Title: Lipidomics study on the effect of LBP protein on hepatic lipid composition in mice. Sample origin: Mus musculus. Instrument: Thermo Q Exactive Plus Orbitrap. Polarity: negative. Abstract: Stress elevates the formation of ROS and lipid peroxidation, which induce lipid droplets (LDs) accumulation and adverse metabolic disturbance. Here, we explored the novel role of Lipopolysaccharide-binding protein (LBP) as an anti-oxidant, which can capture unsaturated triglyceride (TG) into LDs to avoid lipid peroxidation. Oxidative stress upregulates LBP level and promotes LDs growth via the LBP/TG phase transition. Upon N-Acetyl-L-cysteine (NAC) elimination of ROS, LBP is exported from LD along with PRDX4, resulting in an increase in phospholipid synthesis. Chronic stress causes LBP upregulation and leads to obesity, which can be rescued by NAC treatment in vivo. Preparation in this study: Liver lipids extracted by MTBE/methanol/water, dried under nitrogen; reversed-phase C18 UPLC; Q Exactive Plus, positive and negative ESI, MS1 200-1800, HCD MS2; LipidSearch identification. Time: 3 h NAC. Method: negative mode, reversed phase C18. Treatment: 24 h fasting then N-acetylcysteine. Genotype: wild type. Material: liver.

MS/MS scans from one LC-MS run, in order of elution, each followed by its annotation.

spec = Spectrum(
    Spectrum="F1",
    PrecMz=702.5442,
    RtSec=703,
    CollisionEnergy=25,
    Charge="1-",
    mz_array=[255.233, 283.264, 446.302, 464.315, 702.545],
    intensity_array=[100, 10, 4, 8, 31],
    label=["C16H31O2-", "C18H35O2-", "", "C23H47NO6P-", "C39H77NO7P- (precursor)"]
)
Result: Composition C39H77NO7P-; not identified further. Likely class: Glycerophospholipids. Estimated probability 0.99.

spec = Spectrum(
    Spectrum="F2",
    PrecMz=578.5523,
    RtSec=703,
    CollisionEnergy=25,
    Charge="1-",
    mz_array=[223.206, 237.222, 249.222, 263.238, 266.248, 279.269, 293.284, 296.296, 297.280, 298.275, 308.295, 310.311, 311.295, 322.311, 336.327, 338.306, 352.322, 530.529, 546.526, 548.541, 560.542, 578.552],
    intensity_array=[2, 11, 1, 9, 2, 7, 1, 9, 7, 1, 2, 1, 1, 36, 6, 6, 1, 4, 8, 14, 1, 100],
    label=["C15H27O-", "C16H29O-", "C17H29O-", "C18H31O-", "", "C19H35O-", "", "C19H38NO-", "C19H37O2-", "", "C20H38NO-", "C20H40NO-", "", "C21H40NO-", "C22H42NO-", "C21H40NO2-", "", "C36H68NO- loss of CH4O2", "C36H68NO2- loss of CH4O", "C36H70NO2- loss of CH2O", "", "C37H72NO3- (precursor)"]
)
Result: Composition C37H72NO3-; not identified further. Likely class: Sphingolipids. Estimated probability 1.00.

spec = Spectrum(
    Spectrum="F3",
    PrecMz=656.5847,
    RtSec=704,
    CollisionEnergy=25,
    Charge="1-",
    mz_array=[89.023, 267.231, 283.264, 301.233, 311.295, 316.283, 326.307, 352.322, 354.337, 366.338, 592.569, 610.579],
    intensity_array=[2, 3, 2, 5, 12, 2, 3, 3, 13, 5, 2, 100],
    label=["", "", "", "", "C20H39O2-", "", "", "", "C22H44NO2-", "C23H44NO2-", "", "C38H76NO4- loss of CH2O2"]
)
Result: Composition C39H78NO6-; not identified further. Likely class: Sphingolipids. Estimated probability 1.00.

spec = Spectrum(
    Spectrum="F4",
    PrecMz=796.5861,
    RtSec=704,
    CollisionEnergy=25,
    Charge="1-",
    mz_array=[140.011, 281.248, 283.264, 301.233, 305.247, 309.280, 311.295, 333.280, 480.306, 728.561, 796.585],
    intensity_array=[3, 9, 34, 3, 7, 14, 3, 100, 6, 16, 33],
    label=["", "C18H33O2-", "C18H35O2-", "", "", "C20H37O2-", "", "C22H37O2-", "", "C41H79NO7P- loss of C4H4O", "C45H83NO8P- (precursor)"]
)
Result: Level 3: PE 18:0_22:3 | C45H84NO8P | [M-H]-.

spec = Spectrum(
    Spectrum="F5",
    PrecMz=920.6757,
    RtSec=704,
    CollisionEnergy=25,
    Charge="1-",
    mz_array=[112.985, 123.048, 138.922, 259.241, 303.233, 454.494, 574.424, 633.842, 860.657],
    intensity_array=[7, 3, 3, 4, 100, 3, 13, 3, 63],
    label=["", "", "", "", "C20H31O2-", "", "C31H61NO6P-", "", ""]
)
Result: C53H95NO9P-; most likely C52H94NO7P as [M+HCOO]-. No structure assigned. Likely class: Glycerophospholipids. Estimated probability 0.98.

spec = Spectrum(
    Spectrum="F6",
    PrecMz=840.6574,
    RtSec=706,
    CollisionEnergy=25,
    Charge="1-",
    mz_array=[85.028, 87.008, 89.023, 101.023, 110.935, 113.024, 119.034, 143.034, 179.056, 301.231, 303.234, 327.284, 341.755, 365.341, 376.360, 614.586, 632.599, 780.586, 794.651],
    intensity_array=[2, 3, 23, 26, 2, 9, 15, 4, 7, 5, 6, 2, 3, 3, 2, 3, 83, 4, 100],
    label=["", "", "", "", "", "C5H5O3-", "C4H7O4-", "", "C6H11O6-", "", "", "", "", "", "", "", "C41H78NO3-", "", "C47H88NO8- loss of CH2O2"]
)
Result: Composition C48H90NO10-; not identified further. Estimated probability 1.00.

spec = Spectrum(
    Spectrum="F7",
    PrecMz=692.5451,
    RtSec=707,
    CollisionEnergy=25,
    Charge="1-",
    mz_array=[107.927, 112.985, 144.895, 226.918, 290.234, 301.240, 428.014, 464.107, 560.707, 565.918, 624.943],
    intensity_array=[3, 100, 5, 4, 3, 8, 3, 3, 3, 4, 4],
    label=["", "C2H2NaO4-", "", "", "", "", "", "", "", "", ""]
)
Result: Composition C39H75NNaO7-; not identified further. Another ion of the same compound would help confirm this. Estimated probability 0.97.

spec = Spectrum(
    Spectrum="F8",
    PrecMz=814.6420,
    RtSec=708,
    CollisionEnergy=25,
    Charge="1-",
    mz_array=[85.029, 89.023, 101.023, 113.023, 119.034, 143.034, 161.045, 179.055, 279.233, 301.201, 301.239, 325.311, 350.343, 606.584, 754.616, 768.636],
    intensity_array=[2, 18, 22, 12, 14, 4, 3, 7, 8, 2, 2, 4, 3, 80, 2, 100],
    label=["", "", "C4H5O3-", "", "C4H7O4-", "C6H7O4-", "", "C6H11O6-", "C18H31O2-", "", "", "C21H41O2-", "", "C39H76NO3-", "", "C45H86NO8- loss of CH2O2"]
)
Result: Composition C46H88NO10-; not identified further. Estimated probability 1.00.

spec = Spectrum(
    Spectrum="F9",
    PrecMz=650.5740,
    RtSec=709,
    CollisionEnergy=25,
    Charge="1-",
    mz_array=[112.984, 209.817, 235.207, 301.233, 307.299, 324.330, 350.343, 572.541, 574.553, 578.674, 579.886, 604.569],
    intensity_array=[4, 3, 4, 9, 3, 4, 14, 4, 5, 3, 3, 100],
    label=["", "", "C16H27O-", "", "", "", "C23H44NO-", "", "", "", "", "C39H74NO3- loss of CH2O2"]
)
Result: Composition C40H76NO5-; not identified further. Estimated probability 1.00.

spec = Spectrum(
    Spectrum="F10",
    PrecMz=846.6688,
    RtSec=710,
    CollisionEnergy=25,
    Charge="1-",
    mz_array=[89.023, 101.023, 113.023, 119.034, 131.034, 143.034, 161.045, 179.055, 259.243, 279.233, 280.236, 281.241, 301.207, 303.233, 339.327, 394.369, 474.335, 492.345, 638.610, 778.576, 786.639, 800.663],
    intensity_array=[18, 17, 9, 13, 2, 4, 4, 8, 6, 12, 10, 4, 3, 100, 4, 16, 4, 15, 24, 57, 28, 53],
    label=["", "C4H5O3-", "C5H5O3-", "C4H7O4-", "", "C6H7O4-", "C6H9O5-", "C6H11O6-", "C19H31-", "C18H31O2-", "", "", "", "C20H31O2-", "", "C25H48NO2-", "", "", "C40H80NO4-", "", "", "C46H90NO9- loss of CH2O2"]
)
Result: Composition C47H92NO11-; not identified further. Likely class: Fatty Acyls. Estimated probability 0.98.

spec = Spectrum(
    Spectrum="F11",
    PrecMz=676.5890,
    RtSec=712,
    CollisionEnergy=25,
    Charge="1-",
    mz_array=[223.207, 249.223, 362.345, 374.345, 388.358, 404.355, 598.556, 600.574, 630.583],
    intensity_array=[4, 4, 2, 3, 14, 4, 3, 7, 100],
    label=["", "", "", "", "C26H46NO-", "", "", "C40H74NO2- loss of C2H4O3", "C41H76NO3- loss of CH2O2"]
)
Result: Composition C42H78NO5-; not identified further. Likely class: Sphingolipids. Estimated probability 1.00.

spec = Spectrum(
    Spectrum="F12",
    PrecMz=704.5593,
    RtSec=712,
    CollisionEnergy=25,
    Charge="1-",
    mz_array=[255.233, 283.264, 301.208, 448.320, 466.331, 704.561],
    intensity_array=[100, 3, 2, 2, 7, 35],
    label=["C16H31O2-", "", "", "", "C23H49NO6P-", "C39H79NO7P- (precursor)"]
)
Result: Composition C39H79NO7P-; not identified further. Likely class: Glycerophospholipids. Estimated probability 0.98.

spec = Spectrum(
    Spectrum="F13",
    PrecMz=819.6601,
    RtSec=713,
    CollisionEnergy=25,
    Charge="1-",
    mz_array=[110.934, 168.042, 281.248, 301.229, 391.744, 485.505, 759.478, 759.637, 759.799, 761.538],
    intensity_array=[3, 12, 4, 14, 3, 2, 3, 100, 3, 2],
    label=["", "C4H11NO4P-", "", "", "", "", "", "C43H88N2O6P- loss of C2H4O2", "", ""]
)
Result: [M+HCOO]- of SM 39:0;O2, C44H91N2O6P (rule-based lipid annotation).

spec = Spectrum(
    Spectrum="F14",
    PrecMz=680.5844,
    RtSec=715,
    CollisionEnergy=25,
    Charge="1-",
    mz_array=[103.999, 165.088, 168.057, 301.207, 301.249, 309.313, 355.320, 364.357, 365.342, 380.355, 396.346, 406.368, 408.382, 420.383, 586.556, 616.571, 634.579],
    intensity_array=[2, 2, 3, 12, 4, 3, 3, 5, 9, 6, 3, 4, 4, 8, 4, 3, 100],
    label=["", "", "", "", "", "", "", "C24H46NO-", "C24H45O2-", "", "", "C26H48NO2-", "", "C27H50NO2-", "", "", "C40H76NO4- loss of CH2O2"]
)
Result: Composition C41H78NO6-; not identified further. Likely class: Fatty Acyls. Estimated probability 0.99.

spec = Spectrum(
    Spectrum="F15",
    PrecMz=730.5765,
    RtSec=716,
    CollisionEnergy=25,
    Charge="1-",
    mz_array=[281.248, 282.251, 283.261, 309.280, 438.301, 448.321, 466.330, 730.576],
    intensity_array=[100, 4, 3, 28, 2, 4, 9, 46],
    label=["C18H33O2-", "", "", "C20H37O2-", "", "", "C23H49NO6P-", "C41H81NO7P- (precursor)"]
)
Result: C41H81NO7P-; most likely C41H82NO7P as [M-H]-. No structure assigned. Likely class: Glycerophospholipids. Estimated probability 0.99.

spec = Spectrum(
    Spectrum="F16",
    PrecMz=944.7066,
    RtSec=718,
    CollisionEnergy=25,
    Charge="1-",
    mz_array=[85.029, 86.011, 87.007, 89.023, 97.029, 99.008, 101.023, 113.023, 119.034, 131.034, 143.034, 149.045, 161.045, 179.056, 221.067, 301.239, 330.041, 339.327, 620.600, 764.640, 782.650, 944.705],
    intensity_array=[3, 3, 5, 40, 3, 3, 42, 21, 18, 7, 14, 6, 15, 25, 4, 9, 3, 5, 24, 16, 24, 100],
    label=["C4H5O2-", "", "", "", "C5H5O2-", "C4H3O3-", "C4H5O3-", "C5H5O3-", "C4H7O4-", "", "C6H7O4-", "C5H9O5-", "C6H9O5-", "C6H11O6-", "C8H13O7-", "", "", "C22H43O2-", "C40H78NO3-", "C46H86NO7- loss of C6H12O6", "C46H88NO8- loss of C6H10O5", "C52H98NO13- (precursor)"]
)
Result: C52H98NO13-; most likely C52H99NO13 as [M-H]-. No structure assigned. Likely class: Sphingolipids. Estimated probability 0.97.

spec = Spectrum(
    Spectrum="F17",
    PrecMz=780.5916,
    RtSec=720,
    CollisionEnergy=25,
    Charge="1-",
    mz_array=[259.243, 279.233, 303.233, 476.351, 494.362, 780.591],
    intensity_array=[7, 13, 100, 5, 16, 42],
    label=["C19H31-", "C18H31O2-", "C20H31O2-", "C25H51NO5P-", "C25H53NO6P-", "C45H83NO7P- (precursor)"]
)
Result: C45H83NO7P-; most likely C45H84NO7P as [M-H]-. No structure assigned. Likely class: Glycerophospholipids. Estimated probability 0.99.

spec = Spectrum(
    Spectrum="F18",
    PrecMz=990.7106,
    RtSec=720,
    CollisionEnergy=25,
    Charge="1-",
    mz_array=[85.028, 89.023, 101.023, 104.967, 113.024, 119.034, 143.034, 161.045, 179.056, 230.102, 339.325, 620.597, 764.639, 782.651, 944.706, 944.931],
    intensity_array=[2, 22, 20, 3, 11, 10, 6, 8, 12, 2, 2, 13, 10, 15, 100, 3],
    label=["", "", "C4H5O3-", "", "C5H5O3-", "C4H7O4-", "C6H7O4-", "C6H9O5-", "C6H11O6-", "", "", "C40H78NO3-", "C46H86NO7-", "C46H88NO8-", "C52H98NO13- loss of CH2O2", ""]
)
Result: Composition C53H100NO15-; not identified further. Likely class: Sphingolipids. Estimated probability 0.97.

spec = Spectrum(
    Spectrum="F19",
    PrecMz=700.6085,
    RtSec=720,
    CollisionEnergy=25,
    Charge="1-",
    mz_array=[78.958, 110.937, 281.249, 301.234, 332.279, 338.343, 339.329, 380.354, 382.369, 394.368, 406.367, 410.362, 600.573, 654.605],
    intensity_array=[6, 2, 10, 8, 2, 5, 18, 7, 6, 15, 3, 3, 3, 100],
    label=["", "", "C18H33O2-", "", "", "C22H44NO-", "", "C24H46NO2-", "C24H48NO2-", "C25H48NO2-", "", "", "", "C40H80NO5- loss of CH2O2"]
)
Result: Composition C41H82NO7-; not identified further. Likely class: Sphingolipids. Estimated probability 1.00.

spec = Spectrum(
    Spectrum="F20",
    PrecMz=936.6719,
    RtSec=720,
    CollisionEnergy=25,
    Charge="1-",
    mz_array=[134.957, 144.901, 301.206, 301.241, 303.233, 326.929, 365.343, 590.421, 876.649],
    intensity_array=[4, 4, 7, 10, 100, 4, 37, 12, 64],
    label=["", "", "", "C20H31NO-•", "C20H31O2-", "", "C24H45O2-", "", "C51H91NO8P- loss of C2H4O2"]
)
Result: Head-group and chain ions give phosphatidylcholine: PC 20:4_24:1, C52H94NO8P, [M+HCOO]-.

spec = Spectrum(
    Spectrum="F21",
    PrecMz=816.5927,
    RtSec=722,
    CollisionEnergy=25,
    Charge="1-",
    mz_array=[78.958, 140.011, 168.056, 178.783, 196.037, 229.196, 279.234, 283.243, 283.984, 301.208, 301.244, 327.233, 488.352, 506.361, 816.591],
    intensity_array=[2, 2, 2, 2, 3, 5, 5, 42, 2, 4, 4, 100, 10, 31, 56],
    label=["", "C2H7NO4P-", "", "", "", "C17H25-", "", "C21H31-", "", "", "", "C22H31O2-", "C26H51NO5P-", "C26H53NO6P-", "C48H83NO7P- (precursor)"]
)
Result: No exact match. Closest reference: PE O-40:7 ([M-H]- 774.5443), shifted by +42.0470 (+C3H6). So [M-H]- of C48H84NO7P. Most simply C3H6 more (longer chain), position undetermined. The formula is firmer than the structure.

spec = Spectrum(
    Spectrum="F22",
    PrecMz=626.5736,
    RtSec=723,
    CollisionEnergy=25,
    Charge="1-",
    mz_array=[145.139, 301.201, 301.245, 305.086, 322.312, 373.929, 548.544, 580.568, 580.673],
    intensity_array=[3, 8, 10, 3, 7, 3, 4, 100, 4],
    label=["", "C16H29O5-", "", "", "C21H40NO-", "", "", "C37H74NO3- loss of CH2O2", ""]
)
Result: Composition C38H76NO5-; not identified further. Likely class: Sphingolipids. Estimated probability 1.00.

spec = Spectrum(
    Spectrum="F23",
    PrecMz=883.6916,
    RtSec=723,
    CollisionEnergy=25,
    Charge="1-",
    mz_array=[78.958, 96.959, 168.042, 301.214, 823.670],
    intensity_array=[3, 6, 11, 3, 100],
    label=["", "", "C4H11NO4P-", "", "C48H92N2O6P- loss of C2H4O2"]
)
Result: Fragments are those of a sphingomyelin. Mass fits SM 44:3;O2, C49H95N2O6P, as [M+HCOO]-.

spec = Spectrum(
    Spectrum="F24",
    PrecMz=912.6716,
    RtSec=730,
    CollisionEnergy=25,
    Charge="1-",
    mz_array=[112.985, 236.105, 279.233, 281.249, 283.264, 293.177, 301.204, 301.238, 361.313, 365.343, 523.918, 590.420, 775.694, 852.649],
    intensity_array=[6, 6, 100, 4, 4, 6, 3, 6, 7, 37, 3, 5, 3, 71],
    label=["", "C9H19NO4P-", "C18H31O2-", "", "", "", "", "C17H33O4-", "", "C24H45O2-", "", "C31H61NO7P-", "", "C49H91NO8P- loss of C2H4O2"]
)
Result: Head-group and chain ions give phosphatidylcholine: PC 18:2_24:1, C50H94NO8P, [M+HCOO]-.

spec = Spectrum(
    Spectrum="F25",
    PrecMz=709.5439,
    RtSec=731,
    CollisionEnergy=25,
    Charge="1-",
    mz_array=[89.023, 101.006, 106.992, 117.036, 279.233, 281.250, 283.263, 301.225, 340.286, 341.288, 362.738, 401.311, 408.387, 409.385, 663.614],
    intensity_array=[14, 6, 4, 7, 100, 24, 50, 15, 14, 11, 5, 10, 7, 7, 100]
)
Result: No confident match or formula.
